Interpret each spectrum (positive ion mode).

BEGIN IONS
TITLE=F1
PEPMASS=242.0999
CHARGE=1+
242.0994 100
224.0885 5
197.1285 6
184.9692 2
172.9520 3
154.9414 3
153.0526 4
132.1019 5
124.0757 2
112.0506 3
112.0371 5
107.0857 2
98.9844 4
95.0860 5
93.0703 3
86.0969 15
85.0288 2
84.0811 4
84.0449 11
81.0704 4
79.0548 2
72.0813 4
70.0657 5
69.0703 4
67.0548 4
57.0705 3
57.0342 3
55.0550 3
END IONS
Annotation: Likely formula C9H17NO5 ([M+Na]+, ion C9H17NNaO5+). (p = 0.92). Retention 1.0 min.
Peak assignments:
- m/z 242.0994 C9H17NNaO5+ precursor
- m/z 153.0526 C6H10NaO3+ (C3H7NO2 lost)
- m/z 132.1019 C6H14NO2+ (C3H3NaO3 lost)
- m/z 124.0757 C7H10NO+ (C2H7NaO4 lost)
- m/z 112.0371 C3H7NNaO2+ (C6H10O3 lost)
- m/z 107.0857 C8H11+ (CH6NNaO5 lost)
- m/z 95.0860 C7H11+ (C2H6NNaO5 lost)
- m/z 93.0703 C7H9+ (C2H8NNaO5 lost)
- m/z 86.0969 C5H12N+ (C4H5NaO5 lost)
- m/z 85.0288 C4H5O2+ (C5H12NNaO3 lost)
- m/z 84.0811 C5H10N+ (C4H7NaO5 lost)
- m/z 84.0449 C4H6NO+ (C5H11NaO4 lost)
- m/z 81.0704 C6H9+ (C3H8NNaO5 lost)
- m/z 79.0548 C6H7+ (C3H10NNaO5 lost)
- m/z 72.0813 C4H10N+ (C5H7NaO5 lost)
- m/z 70.0657 C4H8N+ (C5H9NaO5 lost)
- m/z 69.0703 C5H9+ (C4H8NNaO5 lost)
- m/z 67.0548 C5H7+ (C4H10NNaO5 lost)
- m/z 57.0705 C4H9+ (C5H8NNaO5 lost)
- m/z 57.0342 C3H5O+ (C6H12NNaO4 lost)
- m/z 55.0550 C4H7+ (C5H10NNaO5 lost)
Ranked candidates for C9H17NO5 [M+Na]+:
- pantothenic acid, CC(C)(CO)C(O)C(=O)NCCC(=O)O 0.35
- CC(C)(CO)C(O)C(=O)OCCC(N)=O 0.04
- other 0.61

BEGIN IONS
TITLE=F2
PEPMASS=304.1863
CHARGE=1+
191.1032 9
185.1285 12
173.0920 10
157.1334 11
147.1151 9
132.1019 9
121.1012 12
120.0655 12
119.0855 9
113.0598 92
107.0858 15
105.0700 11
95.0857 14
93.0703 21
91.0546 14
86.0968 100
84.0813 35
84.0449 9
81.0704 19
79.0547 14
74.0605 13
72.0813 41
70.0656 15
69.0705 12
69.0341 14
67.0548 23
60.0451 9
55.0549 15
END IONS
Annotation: Likely formula C13H25N3O5 ([M+H]+, ion C13H26N3O5+). (p = 0.93). Retention 1.2 min.
Peak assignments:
- m/z 191.1032 C7H15N2O4+ (C6H11NO lost)
- m/z 185.1285 C9H17N2O2+ (C4H9NO3 lost)
- m/z 173.0920 C7H13N2O3+ (C6H13NO2 lost)
- m/z 157.1334 C8H17N2O+ (C5H9NO4 lost)
- m/z 132.1019 C6H14NO2+ (C7H12N2O3 lost)
- m/z 120.0655 C4H10NO3+ (C9H16N2O2 lost)
- m/z 119.0855 C9H11+ (C4H15N3O5 lost)
- m/z 113.0598 C6H9O2+ (C7H17N3O3 lost)
- m/z 107.0858 C8H11+ (C5H15N3O5 lost)
- m/z 105.0700 C8H9+ (C5H17N3O5 lost)
- m/z 95.0857 C7H11+
- m/z 93.0703 C7H9+
- m/z 91.0546 C7H7+
- m/z 86.0968 C5H12N+
- m/z 84.0813 C5H10N+
- m/z 84.0449 C4H6NO+
- m/z 81.0704 C6H9+
- m/z 79.0547 C6H7+
- m/z 74.0605 C3H8NO+
- m/z 72.0813 C4H10N+
- m/z 70.0656 C4H8N+
- m/z 69.0705 C5H9+
- m/z 69.0341 C4H5O+
- m/z 67.0548 C5H7+
- m/z 60.0451 C2H6NO+
- m/z 55.0549 C4H7+

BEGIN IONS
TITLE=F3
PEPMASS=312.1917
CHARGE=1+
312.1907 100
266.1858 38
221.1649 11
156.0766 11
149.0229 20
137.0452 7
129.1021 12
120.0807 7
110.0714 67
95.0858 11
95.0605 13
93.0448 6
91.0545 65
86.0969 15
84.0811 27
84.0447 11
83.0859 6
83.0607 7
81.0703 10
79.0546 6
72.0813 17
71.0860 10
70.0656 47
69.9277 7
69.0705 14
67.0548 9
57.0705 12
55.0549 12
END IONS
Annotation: Likely formula C15H25N3O4 ([M+H]+, ion C15H26N3O4+). (p = 0.80). Retention 2.0 min.
Peak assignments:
- m/z 312.1907 C15H26N3O4+ precursor
- m/z 266.1858 C14H24N3O2+ (CH2O2 lost)
- m/z 221.1649 C13H21N2O+ (C2H5NO3 lost)
- m/z 156.0766 C6H10N3O2+ (C9H16O2 lost)
- m/z 149.0229 C8H5O3+ (C7H21N3O lost)
- m/z 129.1021 C6H13N2O+ (C9H13NO3 lost)
- m/z 120.0807 C8H10N+ (C7H16N2O4 lost)
- m/z 110.0714 C5H8N3+
- m/z 95.0858 C7H11+
- m/z 95.0605 C5H7N2+
- m/z 93.0448 C5H5N2+
- m/z 91.0545 C7H7+
- m/z 86.0969 C5H12N+
- m/z 84.0811 C5H10N+
- m/z 84.0447 C4H6NO+
- m/z 83.0859 C6H11+
- m/z 83.0607 C4H7N2+
- m/z 81.0703 C6H9+
- m/z 79.0546 C6H7+
- m/z 72.0813 C4H10N+
- m/z 71.0860 C5H11+
- m/z 70.0656 C4H8N+
- m/z 69.0705 C5H9+
- m/z 67.0548 C5H7+
- m/z 57.0705 C4H9+
- m/z 55.0549 C4H7+
Ranked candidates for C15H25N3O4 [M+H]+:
- O=C(CCCCCCCCO)NC(Cc1cnc[nH]1)C(=O)O (in silico) 0.07
- CCCCCCCC(O)C(=O)NC(Cc1cnc[nH]1)C(=O)O (in silico) 0.06
- other 0.87

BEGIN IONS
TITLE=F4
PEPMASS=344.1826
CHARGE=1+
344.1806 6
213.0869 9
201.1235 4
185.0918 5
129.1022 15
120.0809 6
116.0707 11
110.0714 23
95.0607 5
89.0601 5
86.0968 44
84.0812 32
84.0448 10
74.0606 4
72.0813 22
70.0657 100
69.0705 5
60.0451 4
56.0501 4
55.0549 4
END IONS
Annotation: Likely formula C15H25N3O6 ([M+H]+, ion C15H26N3O6+). (p = 0.96). Retention 2.2 min.
Peak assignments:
- m/z 344.1806 C15H26N3O6+ precursor
- m/z 213.0869 C9H13N2O4+ (C6H13NO2 lost)
- m/z 201.1235 C9H17N2O3+ (C6H9NO3 lost)
- m/z 185.0918 C8H13N2O3+ (C7H13NO3 lost)
- m/z 129.1022 C6H13N2O+
- m/z 120.0809 C8H10N+
- m/z 116.0707 C5H10NO2+
- m/z 110.0714 C5H8N3+
- m/z 95.0607 C5H7N2+
- m/z 89.0601 C4H9O2+
- m/z 86.0968 C5H12N+
- m/z 84.0812 C5H10N+
- m/z 84.0448 C4H6NO+
- m/z 74.0606 C3H8NO+
- m/z 72.0813 C4H10N+
- m/z 70.0657 C4H8N+
- m/z 69.0705 C5H9+
- m/z 60.0451 C2H6NO+
- m/z 56.0501 C3H6N+
- m/z 55.0549 C4H7+

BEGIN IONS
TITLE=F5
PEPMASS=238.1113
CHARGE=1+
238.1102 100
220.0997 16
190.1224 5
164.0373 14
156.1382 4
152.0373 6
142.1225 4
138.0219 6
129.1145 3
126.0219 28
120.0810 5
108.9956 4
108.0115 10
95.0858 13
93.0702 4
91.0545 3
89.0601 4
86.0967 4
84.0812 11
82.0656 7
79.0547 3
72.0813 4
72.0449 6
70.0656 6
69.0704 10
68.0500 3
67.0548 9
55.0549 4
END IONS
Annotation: Likely formula C9H19NO4S ([M+H]+, ion C9H20NO4S+). Likely class: Organic sulfonic acids and derivatives. (p = 0.93). Retention 2.2 min.
Peak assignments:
- m/z 238.1102 C9H20NO4S+ precursor
- m/z 220.0997 C9H18NO3S+ (H2O lost)
- m/z 164.0373 C5H10NO3S+ (C4H10O lost)
- m/z 156.1382 C9H18NO+ (H2O3S lost)
- m/z 152.0373 C4H10NO3S+ (C5H10O lost)
- m/z 142.1225 C8H16NO+ (CH4O3S lost)
- m/z 138.0219 C3H8NO3S+ (C6H12O lost)
- m/z 126.0219 C2H8NO3S+ (C7H12O lost)
- m/z 120.0810 C8H10N+ (CH10O4S lost)
- m/z 108.9956 C2H5O3S+ (C7H15NO lost)
- m/z 108.0115 C2H6NO2S+ (C7H14O2 lost)
- m/z 95.0858 C7H11+ (C2H9NO4S lost)
- m/z 93.0702 C7H9+ (C2H11NO4S lost)
- m/z 91.0545 C7H7+ (C2H13NO4S lost)
- m/z 89.0601 C4H9O2+ (C5H11NO2S lost)
- m/z 86.0967 C5H12N+ (C4H8O4S lost)
- m/z 84.0812 C5H10N+ (C4H10O4S lost)
- m/z 82.0656 C5H8N+ (C4H12O4S lost)
- m/z 79.0547 C6H7+ (C3H13NO4S lost)
- m/z 72.0813 C4H10N+ (C5H10O4S lost)
- m/z 72.0449 C3H6NO+ (C6H14O3S lost)
- m/z 70.0656 C4H8N+ (C5H12O4S lost)
- m/z 69.0704 C5H9+ (C4H11NO4S lost)
- m/z 68.0500 C4H6N+ (C5H14O4S lost)
- m/z 67.0548 C5H7+ (C4H13NO4S lost)
- m/z 55.0549 C4H7+ (C5H13NO4S lost)

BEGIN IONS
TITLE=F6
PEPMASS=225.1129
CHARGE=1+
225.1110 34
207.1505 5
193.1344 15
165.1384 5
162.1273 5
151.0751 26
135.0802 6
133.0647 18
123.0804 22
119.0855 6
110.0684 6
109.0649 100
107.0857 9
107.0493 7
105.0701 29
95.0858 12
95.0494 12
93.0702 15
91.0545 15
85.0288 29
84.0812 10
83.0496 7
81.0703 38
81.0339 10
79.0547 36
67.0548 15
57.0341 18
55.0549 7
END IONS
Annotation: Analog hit: Jasmonic acid | CCC=CCC1C(=O)CCC1CC(=O)O | [M+H]+ | delta +13.9793 | +O -H2. So [M+H]+ of C12H16O4. The formula is firmer than the structure. Retention 2.3 min.
Peak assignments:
- m/z 225.1110 C12H17O4+ precursor
- m/z 151.0751 C9H11O2+ (C3H6O2 lost)
- m/z 135.0802 C9H11O+ (C3H6O3 lost)
- m/z 133.0647 C9H9O+ (C3H8O3 lost)
- m/z 123.0804 C8H11O+ (C4H6O3 lost)
- m/z 119.0855 C9H11+ (C3H6O4 lost)
- m/z 109.0649 C7H9O+ (C5H8O3 lost)
- m/z 107.0857 C8H11+ (C4H6O4 lost)
- m/z 107.0493 C7H7O+ (C5H10O3 lost)
- m/z 105.0701 C8H9+ (C4H8O4 lost)
- m/z 95.0858 C7H11+ (C5H6O4 lost)
- m/z 95.0494 C6H7O+ (C6H10O3 lost)
- m/z 93.0702 C7H9+ (C5H8O4 lost)
- m/z 91.0545 C7H7+ (C5H10O4 lost)
- m/z 85.0288 C4H5O2+ (C8H12O2 lost)
- m/z 83.0496 C5H7O+ (C7H10O3 lost)
- m/z 81.0703 C6H9+ (C6H8O4 lost)
- m/z 81.0339 C5H5O+ (C7H12O3 lost)
- m/z 79.0547 C6H7+ (C6H10O4 lost)
- m/z 67.0548 C5H7+ (C7H10O4 lost)
- m/z 57.0341 C3H5O+ (C9H12O3 lost)
- m/z 55.0549 C4H7+ (C8H10O4 lost)

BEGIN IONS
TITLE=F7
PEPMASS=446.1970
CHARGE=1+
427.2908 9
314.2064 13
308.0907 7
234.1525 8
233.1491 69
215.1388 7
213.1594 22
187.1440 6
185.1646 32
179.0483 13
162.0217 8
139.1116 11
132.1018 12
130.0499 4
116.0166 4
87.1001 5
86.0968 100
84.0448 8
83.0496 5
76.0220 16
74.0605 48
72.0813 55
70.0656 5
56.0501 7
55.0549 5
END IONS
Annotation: [M+H]+ of *NC(CCC(=O)NC(CS)C(=O)NCC(=O)O)C(=O)O with * = one 9:1 acyl chain, C19H31N3O7S; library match, given at the level the spectrum supports. Retention 2.3 min.
Peak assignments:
- m/z 308.0907 C10H18N3O6S+ (C9H14O lost)
- m/z 233.1491 C10H21N2O4+
- m/z 215.1388 C10H19N2O3+
- m/z 213.1594 C11H21N2O2+
- m/z 187.1440 C9H19N2O2+
- m/z 185.1646 C10H21N2O+
- m/z 179.0483 C5H11N2O3S+
- m/z 162.0217 C5H8NO3S+
- m/z 139.1116 C9H15O+
- m/z 132.1018 C6H14NO2+
- m/z 130.0499 C5H8NO3+
- m/z 116.0166 C4H6NOS+
- m/z 86.0968 C5H12N+
- m/z 84.0448 C4H6NO+
- m/z 83.0496 C5H7O+
- m/z 76.0220 C2H6NS+
- m/z 74.0605 C3H8NO+
- m/z 72.0813 C4H10N+
- m/z 70.0656 C4H8N+
- m/z 56.0501 C3H6N+
- m/z 55.0549 C4H7+

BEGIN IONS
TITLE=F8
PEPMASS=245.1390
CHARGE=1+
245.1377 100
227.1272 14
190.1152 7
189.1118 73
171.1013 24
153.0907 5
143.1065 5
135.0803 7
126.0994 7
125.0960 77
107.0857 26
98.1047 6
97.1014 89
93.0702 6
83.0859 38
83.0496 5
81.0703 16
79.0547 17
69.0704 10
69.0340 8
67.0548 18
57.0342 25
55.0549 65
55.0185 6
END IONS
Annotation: Ion formula C12H21O5+; adduct and structure open. (p = 1.00). Retention 2.4 min.
Peak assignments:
- m/z 245.1377 C12H21O5+ precursor
- m/z 189.1118 C9H17O4+ (C3H4O lost)
- m/z 171.1013 C9H15O3+ (C3H6O2 lost)
- m/z 153.0907 C9H13O2+ (C3H8O3 lost)
- m/z 143.1065 C8H15O2+ (C4H6O3 lost)
- m/z 135.0803 C9H11O+ (C3H10O4 lost)
- m/z 125.0960 C8H13O+ (C4H8O4 lost)
- m/z 107.0857 C8H11+ (C4H10O5 lost)
- m/z 97.1014 C7H13+ (C5H8O5 lost)
- m/z 93.0702 C7H9+ (C5H12O5 lost)
- m/z 83.0859 C6H11+ (C6H10O5 lost)
- m/z 83.0496 C5H7O+ (C7H14O4 lost)
- m/z 81.0703 C6H9+ (C6H12O5 lost)
- m/z 79.0547 C6H7+ (C6H14O5 lost)
- m/z 69.0704 C5H9+ (C7H12O5 lost)
- m/z 69.0340 C4H5O+ (C8H16O4 lost)
- m/z 67.0548 C5H7+ (C7H14O5 lost)
- m/z 57.0342 C3H5O+ (C9H16O4 lost)
- m/z 55.0549 C4H7+ (C8H14O5 lost)
- m/z 55.0185 C3H3O+ (C9H18O4 lost)

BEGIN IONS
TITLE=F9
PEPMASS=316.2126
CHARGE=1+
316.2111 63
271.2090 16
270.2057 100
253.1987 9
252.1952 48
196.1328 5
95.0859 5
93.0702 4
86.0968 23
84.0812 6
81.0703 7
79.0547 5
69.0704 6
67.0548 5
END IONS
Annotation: Likely formula C16H29NO5 ([M+H]+, ion C16H30NO5+). (p = 0.88). Retention 2.4 min.
Peak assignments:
- m/z 316.2111 C16H30NO5+ precursor
- m/z 270.2057 C15H28NO3+ (CH2O2 lost)
- m/z 252.1952 C15H26NO2+ (CH2O2 + H2O lost)
- m/z 196.1328 C11H18NO2+ (C5H12O3 lost)
- m/z 95.0859 C7H11+
- m/z 93.0702 C7H9+
- m/z 86.0968 C5H12N+
- m/z 84.0812 C5H10N+
- m/z 81.0703 C6H9+
- m/z 79.0547 C6H7+
- m/z 69.0704 C5H9+
- m/z 67.0548 C5H7+

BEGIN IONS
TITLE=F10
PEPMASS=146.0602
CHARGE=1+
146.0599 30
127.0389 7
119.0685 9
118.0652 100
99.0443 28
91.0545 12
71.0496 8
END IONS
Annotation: Ion formula C9H8NO+; adduct and structure open. (p = 1.00). Retention 2.4 min.
Peak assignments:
- m/z 146.0599 C9H8NO+ precursor
- m/z 118.0652 C8H8N+ (CO lost)
- m/z 91.0545 C7H7+ (C2HNO lost)

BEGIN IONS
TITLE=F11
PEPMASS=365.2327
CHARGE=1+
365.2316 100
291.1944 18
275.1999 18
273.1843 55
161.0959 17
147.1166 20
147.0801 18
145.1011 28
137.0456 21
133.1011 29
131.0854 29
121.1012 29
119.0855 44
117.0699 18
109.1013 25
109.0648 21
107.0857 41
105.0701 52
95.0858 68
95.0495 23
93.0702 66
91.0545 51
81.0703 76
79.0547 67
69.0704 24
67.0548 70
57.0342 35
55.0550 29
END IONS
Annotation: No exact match. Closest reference: 4-acetyloxy-8-(3-oxo-2-pent-2-enylcyclopenten-1-yl)octanoic acid, CCC=CCC1=C(CCCCC(CCC(=O)O)OC(C)=O)CCC1=O ([M+H]+ 351.2166), shifted by +14.0157 (+CH2). Formula C21H32O5, [M+H]+. The link is tentative. Retention 2.5 min.
Peak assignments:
- m/z 365.2316 C21H33O5+ precursor
- m/z 161.0959 C11H13O+
- m/z 147.1166 C11H15+
- m/z 147.0801 C10H11O+
- m/z 145.1011 C11H13+
- m/z 133.1011 C10H13+
- m/z 131.0854 C10H11+
- m/z 119.0855 C9H11+
- m/z 117.0699 C9H9+
- m/z 109.1013 C8H13+
- m/z 109.0648 C7H9O+
- m/z 107.0857 C8H11+
- m/z 105.0701 C8H9+
- m/z 95.0858 C7H11+
- m/z 95.0495 C6H7O+
- m/z 93.0702 C7H9+
- m/z 91.0545 C7H7+
- m/z 81.0703 C6H9+
- m/z 79.0547 C6H7+
- m/z 69.0704 C5H9+
- m/z 67.0548 C5H7+
- m/z 57.0342 C3H5O+
- m/z 55.0550 C4H7+

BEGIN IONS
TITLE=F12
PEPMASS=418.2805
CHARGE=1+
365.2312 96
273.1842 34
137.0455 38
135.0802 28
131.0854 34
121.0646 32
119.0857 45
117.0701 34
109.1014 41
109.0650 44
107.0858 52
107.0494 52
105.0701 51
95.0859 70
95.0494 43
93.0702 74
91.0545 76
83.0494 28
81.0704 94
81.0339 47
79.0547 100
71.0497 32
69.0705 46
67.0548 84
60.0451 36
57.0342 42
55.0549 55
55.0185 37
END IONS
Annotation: Ion formula C21H40NO7+; adduct and structure open. (p = 0.99). Retention 2.5 min.
Peak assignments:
- m/z 273.1842 C18H25O2+ (C3H15NO5 lost)
- m/z 137.0455 C4H9O5+
- m/z 135.0802 C9H11O+
- m/z 131.0854 C10H11+
- m/z 121.0646 C8H9O+
- m/z 119.0857 C9H11+
- m/z 117.0701 C9H9+
- m/z 109.1014 C8H13+
- m/z 109.0650 C7H9O+
- m/z 107.0858 C8H11+
- m/z 107.0494 C7H7O+
- m/z 105.0701 C8H9+
- m/z 95.0859 C7H11+
- m/z 95.0494 C6H7O+
- m/z 93.0702 C7H9+
- m/z 91.0545 C7H7+
- m/z 83.0494 C5H7O+
- m/z 81.0704 C6H9+
- m/z 81.0339 C5H5O+
- m/z 79.0547 C6H7+
- m/z 71.0497 C4H7O+
- m/z 69.0705 C5H9+
- m/z 67.0548 C5H7+
- m/z 57.0342 C3H5O+
- m/z 55.0549 C4H7+
- m/z 55.0185 C3H3O+

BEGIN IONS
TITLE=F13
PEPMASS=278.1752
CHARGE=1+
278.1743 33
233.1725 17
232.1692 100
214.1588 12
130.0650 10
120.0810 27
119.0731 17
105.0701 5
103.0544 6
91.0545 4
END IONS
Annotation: Likely formula C16H23NO3 ([M+H]+, ion C16H24NO3+). (p = 0.98). Retention 2.5 min.
Peak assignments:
- m/z 278.1743 C16H24NO3+ precursor
- m/z 232.1692 C15H22NO+ (CH2O2 lost)
- m/z 214.1588 C15H20N+ (CH2O2 + H2O lost)
- m/z 130.0650 C9H8N+ (C7H16O3 lost)
- m/z 120.0810 C8H10N+ (C8H14O3 lost)
- m/z 119.0731 C8H9N+•
- m/z 105.0701 C8H9+ (C8H15NO3 lost)
- m/z 103.0544 C8H7+ (C8H17NO3 lost)
- m/z 91.0545 C7H7+ (C9H17NO3 lost)
Ranked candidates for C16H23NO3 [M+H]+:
- CCCCCC(=O)CNC(Cc1ccccc1)C(=O)O (in silico) 0.18
- other 0.82

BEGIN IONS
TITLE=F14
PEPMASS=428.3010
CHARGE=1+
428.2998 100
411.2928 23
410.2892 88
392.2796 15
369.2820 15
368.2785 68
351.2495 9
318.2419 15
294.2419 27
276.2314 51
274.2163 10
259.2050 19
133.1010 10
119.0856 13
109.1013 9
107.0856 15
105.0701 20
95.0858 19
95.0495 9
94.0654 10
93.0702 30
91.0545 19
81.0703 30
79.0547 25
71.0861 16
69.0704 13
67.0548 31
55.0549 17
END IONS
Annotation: Ion formula C23H42NO6+; adduct and structure open. (p = 0.99). Retention 2.5 min.
Peak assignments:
- m/z 428.2998 C23H42NO6+ precursor
- m/z 410.2892 C23H40NO5+ (H2O lost)
- m/z 392.2796 C23H38NO4+ (2 H2O lost)
- m/z 133.1010 C10H13+
- m/z 119.0856 C9H11+
- m/z 109.1013 C8H13+
- m/z 107.0856 C8H11+
- m/z 105.0701 C8H9+
- m/z 95.0858 C7H11+
- m/z 95.0495 C6H7O+
- m/z 94.0654 C6H8N+
- m/z 93.0702 C7H9+
- m/z 91.0545 C7H7+
- m/z 81.0703 C6H9+
- m/z 79.0547 C6H7+
- m/z 71.0861 C5H11+
- m/z 69.0704 C5H9+
- m/z 67.0548 C5H7+
- m/z 55.0549 C4H7+

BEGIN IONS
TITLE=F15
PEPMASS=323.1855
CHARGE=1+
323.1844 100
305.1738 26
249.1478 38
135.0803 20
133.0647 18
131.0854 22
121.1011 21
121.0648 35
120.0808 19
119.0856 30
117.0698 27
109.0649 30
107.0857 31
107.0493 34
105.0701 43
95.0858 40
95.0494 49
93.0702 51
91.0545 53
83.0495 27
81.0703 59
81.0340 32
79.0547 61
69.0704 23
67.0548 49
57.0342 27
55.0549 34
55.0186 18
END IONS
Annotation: Level 3: related to the [M+H]+ ion of 4-acetyloxy-8-(3-oxo-2-pent-2-enylcyclopenten-1-yl)octanoic acid, CCC=CCC1=C(CCCCC(CCC(=O)O)OC(C)=O)CCC1=O, with -C2H4 (-28.0313 Da). Ion C18H27O5+, neutral C18H26O5. The formula is firmer than the structure. Retention 2.5 min.
Peak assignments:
- m/z 323.1844 C18H27O5+ precursor
- m/z 135.0803 C9H11O+ (C9H16O4 lost)
- m/z 133.0647 C9H9O+ (C9H18O4 lost)
- m/z 131.0854 C10H11+ (C8H16O5 lost)
- m/z 121.0648 C8H9O+
- m/z 119.0856 C9H11+
- m/z 117.0698 C9H9+
- m/z 109.0649 C7H9O+
- m/z 107.0857 C8H11+
- m/z 107.0493 C7H7O+
- m/z 105.0701 C8H9+
- m/z 95.0858 C7H11+
- m/z 95.0494 C6H7O+
- m/z 93.0702 C7H9+
- m/z 91.0545 C7H7+
- m/z 83.0495 C5H7O+
- m/z 81.0703 C6H9+
- m/z 81.0340 C5H5O+
- m/z 79.0547 C6H7+
- m/z 69.0704 C5H9+
- m/z 67.0548 C5H7+
- m/z 57.0342 C3H5O+
- m/z 55.0549 C4H7+
- m/z 55.0186 C3H3O+

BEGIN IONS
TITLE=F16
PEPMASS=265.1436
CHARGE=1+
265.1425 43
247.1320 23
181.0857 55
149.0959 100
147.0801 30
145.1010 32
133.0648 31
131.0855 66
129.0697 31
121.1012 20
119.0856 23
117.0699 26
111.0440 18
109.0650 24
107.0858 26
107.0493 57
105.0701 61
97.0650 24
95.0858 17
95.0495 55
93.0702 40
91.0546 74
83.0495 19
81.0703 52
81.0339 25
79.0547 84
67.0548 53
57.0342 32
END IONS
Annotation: Ion formula C15H21O4+; adduct and structure open. (p = 0.99). Retention 2.5 min.
Peak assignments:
- m/z 265.1425 C15H21O4+ precursor
- m/z 181.0857 C10H13O3+ (C5H8O lost)
- m/z 149.0959 C10H13O+ (C5H8O3 lost)
- m/z 147.0801 C10H11O+ (C5H10O3 lost)
- m/z 145.1010 C11H13+ (C4H8O4 lost)
- m/z 133.0648 C9H9O+ (C6H12O3 lost)
- m/z 131.0855 C10H11+ (C5H10O4 lost)
- m/z 129.0697 C10H9+ (C5H12O4 lost)
- m/z 119.0856 C9H11+ (C6H10O4 lost)
- m/z 117.0699 C9H9+ (C6H12O4 lost)
- m/z 111.0440 C6H7O2+ (C9H14O2 lost)
- m/z 109.0650 C7H9O+ (C8H12O3 lost)
- m/z 107.0858 C8H11+ (C7H10O4 lost)
- m/z 107.0493 C7H7O+ (C8H14O3 lost)
- m/z 105.0701 C8H9+ (C7H12O4 lost)
- m/z 97.0650 C6H9O+ (C9H12O3 lost)
- m/z 95.0858 C7H11+ (C8H10O4 lost)
- m/z 95.0495 C6H7O+ (C9H14O3 lost)
- m/z 93.0702 C7H9+ (C8H12O4 lost)
- m/z 91.0546 C7H7+ (C8H14O4 lost)
- m/z 83.0495 C5H7O+ (C10H14O3 lost)
- m/z 81.0703 C6H9+ (C9H12O4 lost)
- m/z 81.0339 C5H5O+ (C10H16O3 lost)
- m/z 79.0547 C6H7+ (C9H14O4 lost)
- m/z 67.0548 C5H7+ (C10H14O4 lost)
- m/z 57.0342 C3H5O+

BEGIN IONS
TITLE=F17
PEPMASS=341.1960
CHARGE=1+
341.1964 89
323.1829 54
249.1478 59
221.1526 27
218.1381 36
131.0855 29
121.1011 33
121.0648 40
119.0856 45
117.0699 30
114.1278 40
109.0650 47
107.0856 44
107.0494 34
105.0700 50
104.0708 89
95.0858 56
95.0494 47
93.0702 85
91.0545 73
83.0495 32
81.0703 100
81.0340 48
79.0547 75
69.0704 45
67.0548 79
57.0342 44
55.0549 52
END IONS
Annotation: Ion formula C18H29O6+; adduct and structure open. (p = 0.96). Retention 2.5 min.
Peak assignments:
- m/z 341.1964 C18H29O6+ precursor
- m/z 131.0855 C10H11+
- m/z 121.0648 C8H9O+
- m/z 119.0856 C9H11+
- m/z 117.0699 C9H9+
- m/z 109.0650 C7H9O+
- m/z 107.0856 C8H11+
- m/z 107.0494 C7H7O+
- m/z 105.0700 C8H9+
- m/z 95.0858 C7H11+
- m/z 95.0494 C6H7O+
- m/z 93.0702 C7H9+
- m/z 91.0545 C7H7+
- m/z 83.0495 C5H7O+
- m/z 81.0703 C6H9+
- m/z 81.0340 C5H5O+
- m/z 79.0547 C6H7+
- m/z 69.0704 C5H9+
- m/z 67.0548 C5H7+
- m/z 57.0342 C3H5O+
- m/z 55.0549 C4H7+

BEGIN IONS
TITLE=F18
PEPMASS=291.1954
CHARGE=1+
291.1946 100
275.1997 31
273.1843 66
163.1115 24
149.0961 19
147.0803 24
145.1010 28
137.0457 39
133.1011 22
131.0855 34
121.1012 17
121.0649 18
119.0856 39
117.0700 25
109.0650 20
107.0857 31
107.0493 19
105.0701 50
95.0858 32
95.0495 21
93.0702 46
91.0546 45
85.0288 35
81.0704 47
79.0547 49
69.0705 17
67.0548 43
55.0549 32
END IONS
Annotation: Ion formula C18H27O3+; adduct and structure open. (p = 1.00). Retention 2.5 min.
Peak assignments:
- m/z 291.1946 C18H27O3+ precursor
- m/z 273.1843 C18H25O2+ (H2O lost)
- m/z 163.1115 C11H15O+ (C7H12O2 lost)
- m/z 149.0961 C10H13O+ (C8H14O2 lost)
- m/z 147.0803 C10H11O+ (C8H16O2 lost)
- m/z 145.1010 C11H13+ (C7H14O3 lost)
- m/z 133.1011 C10H13+ (C8H14O3 lost)
- m/z 131.0855 C10H11+ (C8H16O3 lost)
- m/z 121.0649 C8H9O+ (C10H18O2 lost)
- m/z 119.0856 C9H11+ (C9H16O3 lost)
- m/z 117.0700 C9H9+ (C9H18O3 lost)
- m/z 109.0650 C7H9O+ (C11H18O2 lost)
- m/z 107.0857 C8H11+ (C10H16O3 lost)
- m/z 107.0493 C7H7O+ (C11H20O2 lost)
- m/z 105.0701 C8H9+ (C10H18O3 lost)
- m/z 95.0858 C7H11+ (C11H16O3 lost)
- m/z 95.0495 C6H7O+ (C12H20O2 lost)
- m/z 93.0702 C7H9+ (C11H18O3 lost)
- m/z 91.0546 C7H7+
- m/z 85.0288 C4H5O2+
- m/z 81.0704 C6H9+
- m/z 79.0547 C6H7+
- m/z 69.0705 C5H9+
- m/z 67.0548 C5H7+
- m/z 55.0549 C4H7+

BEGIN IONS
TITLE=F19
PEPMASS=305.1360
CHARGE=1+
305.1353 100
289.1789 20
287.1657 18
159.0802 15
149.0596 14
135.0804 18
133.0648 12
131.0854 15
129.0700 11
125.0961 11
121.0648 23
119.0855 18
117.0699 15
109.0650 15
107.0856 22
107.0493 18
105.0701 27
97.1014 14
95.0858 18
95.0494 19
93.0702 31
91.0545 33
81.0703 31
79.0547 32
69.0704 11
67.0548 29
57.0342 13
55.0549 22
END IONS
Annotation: Ion C15H22NaO5+; neutral C15H22O5, RDBE 5; structure open. Retention 2.5 min.
Peak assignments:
- m/z 305.1353 C15H22NaO5+ precursor
- m/z 159.0802 C11H11O+ (C4H11NaO4 lost)
- m/z 149.0596 C9H9O2+ (C6H13NaO3 lost)
- m/z 135.0804 C9H11O+ (C6H11NaO4 lost)
- m/z 133.0648 C9H9O+ (C6H13NaO4 lost)
- m/z 131.0854 C10H11+ (C5H11NaO5 lost)
- m/z 129.0700 C10H9+ (C5H13NaO5 lost)
- m/z 125.0961 C8H13O+ (C7H9NaO4 lost)
- m/z 121.0648 C8H9O+ (C7H13NaO4 lost)
- m/z 119.0855 C9H11+ (C6H11NaO5 lost)
- m/z 117.0699 C9H9+ (C6H13NaO5 lost)
- m/z 109.0650 C7H9O+ (C8H13NaO4 lost)
- m/z 107.0856 C8H11+ (C7H11NaO5 lost)
- m/z 107.0493 C7H7O+ (C8H15NaO4 lost)
- m/z 105.0701 C8H9+
- m/z 97.1014 C7H13+
- m/z 95.0858 C7H11+
- m/z 95.0494 C6H7O+
- m/z 93.0702 C7H9+
- m/z 91.0545 C7H7+
- m/z 81.0703 C6H9+
- m/z 79.0547 C6H7+
- m/z 69.0704 C5H9+
- m/z 67.0548 C5H7+
- m/z 57.0342 C3H5O+
- m/z 55.0549 C4H7+

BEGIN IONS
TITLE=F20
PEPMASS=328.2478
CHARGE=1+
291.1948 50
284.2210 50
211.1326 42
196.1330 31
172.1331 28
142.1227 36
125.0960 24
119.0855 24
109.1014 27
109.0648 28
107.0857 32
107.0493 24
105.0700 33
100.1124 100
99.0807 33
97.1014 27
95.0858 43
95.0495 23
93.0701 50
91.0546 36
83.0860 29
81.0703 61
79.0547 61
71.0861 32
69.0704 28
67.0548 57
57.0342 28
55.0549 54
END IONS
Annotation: Ion formula C18H34NO4+; adduct and structure open. (p = 1.00). Retention 2.5 min.
Peak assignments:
- m/z 211.1326 C12H19O3+ (C6H15NO lost)
- m/z 196.1330 C11H18NO2+ (C7H16O2 lost)
- m/z 172.1331 C9H18NO2+ (C9H16O2 lost)
- m/z 125.0960 C8H13O+
- m/z 119.0855 C9H11+
- m/z 109.1014 C8H13+
- m/z 109.0648 C7H9O+
- m/z 107.0857 C8H11+
- m/z 107.0493 C7H7O+
- m/z 105.0700 C8H9+
- m/z 99.0807 C6H11O+
- m/z 97.1014 C7H13+
- m/z 95.0858 C7H11+
- m/z 95.0495 C6H7O+
- m/z 93.0701 C7H9+
- m/z 91.0546 C7H7+
- m/z 83.0860 C6H11+
- m/z 81.0703 C6H9+
- m/z 79.0547 C6H7+
- m/z 71.0861 C5H11+
- m/z 69.0704 C5H9+
- m/z 67.0548 C5H7+
- m/z 57.0342 C3H5O+
- m/z 55.0549 C4H7+

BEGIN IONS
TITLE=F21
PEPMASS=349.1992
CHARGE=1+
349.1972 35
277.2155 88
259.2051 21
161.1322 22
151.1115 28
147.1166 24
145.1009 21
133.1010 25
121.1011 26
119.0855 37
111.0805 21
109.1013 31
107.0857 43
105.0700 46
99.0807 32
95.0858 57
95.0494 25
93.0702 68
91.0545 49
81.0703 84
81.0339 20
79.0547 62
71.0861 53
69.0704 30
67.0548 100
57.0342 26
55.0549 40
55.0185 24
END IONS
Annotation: Ion formula C20H29O5+; adduct and structure open. Another ion of the same compound would help confirm this. (p = 0.96). Retention 2.5 min.
Peak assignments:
- m/z 259.2051 C18H27O+ (C2H2O4 lost)
- m/z 161.1322 C12H17+ (C8H12O5 lost)
- m/z 151.1115 C10H15O+ (C10H14O4 lost)
- m/z 147.1166 C11H15+
- m/z 145.1009 C11H13+
- m/z 133.1010 C10H13+
- m/z 119.0855 C9H11+
- m/z 111.0805 C7H11O+
- m/z 109.1013 C8H13+
- m/z 107.0857 C8H11+
- m/z 105.0700 C8H9+
- m/z 99.0807 C6H11O+
- m/z 95.0858 C7H11+
- m/z 95.0494 C6H7O+
- m/z 93.0702 C7H9+
- m/z 91.0545 C7H7+
- m/z 81.0703 C6H9+
- m/z 81.0339 C5H5O+
- m/z 79.0547 C6H7+
- m/z 71.0861 C5H11+
- m/z 69.0704 C5H9+
- m/z 67.0548 C5H7+
- m/z 57.0342 C3H5O+
- m/z 55.0549 C4H7+
- m/z 55.0185 C3H3O+

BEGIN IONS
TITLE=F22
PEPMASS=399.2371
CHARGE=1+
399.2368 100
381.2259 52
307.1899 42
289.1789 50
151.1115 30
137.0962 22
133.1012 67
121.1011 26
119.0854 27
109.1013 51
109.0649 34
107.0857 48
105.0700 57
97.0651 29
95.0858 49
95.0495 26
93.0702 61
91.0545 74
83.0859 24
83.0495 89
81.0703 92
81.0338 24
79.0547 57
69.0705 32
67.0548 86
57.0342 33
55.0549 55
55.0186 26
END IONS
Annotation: Ion formula C21H35O7+; adduct and structure open. (p = 0.99). Retention 2.6 min.
Peak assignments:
- m/z 399.2368 C21H35O7+ precursor
- m/z 307.1899 C18H27O4+ (C3H8O3 lost)
- m/z 151.1115 C10H15O+
- m/z 137.0962 C9H13O+
- m/z 133.1012 C10H13+
- m/z 119.0854 C9H11+
- m/z 109.1013 C8H13+
- m/z 109.0649 C7H9O+
- m/z 107.0857 C8H11+
- m/z 105.0700 C8H9+
- m/z 97.0651 C6H9O+
- m/z 95.0858 C7H11+
- m/z 95.0495 C6H7O+
- m/z 93.0702 C7H9+
- m/z 91.0545 C7H7+
- m/z 83.0859 C6H11+
- m/z 83.0495 C5H7O+
- m/z 81.0703 C6H9+
- m/z 81.0338 C5H5O+
- m/z 79.0547 C6H7+
- m/z 69.0705 C5H9+
- m/z 67.0548 C5H7+
- m/z 57.0342 C3H5O+
- m/z 55.0549 C4H7+
- m/z 55.0186 C3H3O+

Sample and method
Organism: Mus musculus
Mass spectrometer: Q Exactive Plus
Run details: method: C8 column, positive mode, Q Exactive Plus; strain: C3H/HeJ; health: healthy; time: 17 days after infection; treatment: uninfected, no treatment; material: oesophagus
Study: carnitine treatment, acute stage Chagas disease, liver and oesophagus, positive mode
